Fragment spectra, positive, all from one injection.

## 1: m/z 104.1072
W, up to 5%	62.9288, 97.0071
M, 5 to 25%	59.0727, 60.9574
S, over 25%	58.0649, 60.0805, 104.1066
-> Fragments: 60.0805 C3H10N+, 58.0649 C3H8N+. [M]+ of C5H14NO: Choline, C[N+](C)(C)CCO. Class: Organonitrogen compounds. Elutes at 47 s.
Chance of each structure for C5H14NO [M]+: Choline, C[N+](C)(C)CCO 93%; none of these 7%

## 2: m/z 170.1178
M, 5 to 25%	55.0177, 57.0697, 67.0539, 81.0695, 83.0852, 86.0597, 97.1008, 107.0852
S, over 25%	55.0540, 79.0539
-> Composition C9H16NO2+; not identified further. Elutes at 252 s.

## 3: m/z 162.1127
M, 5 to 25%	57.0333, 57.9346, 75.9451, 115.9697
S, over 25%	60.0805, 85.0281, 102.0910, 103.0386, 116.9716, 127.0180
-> Composition C7H16NO3+; not identified further. Elutes at 47 s.

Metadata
Run details: run type: blank; method: Orbitrap ID-X, LC-MS/MS
Title: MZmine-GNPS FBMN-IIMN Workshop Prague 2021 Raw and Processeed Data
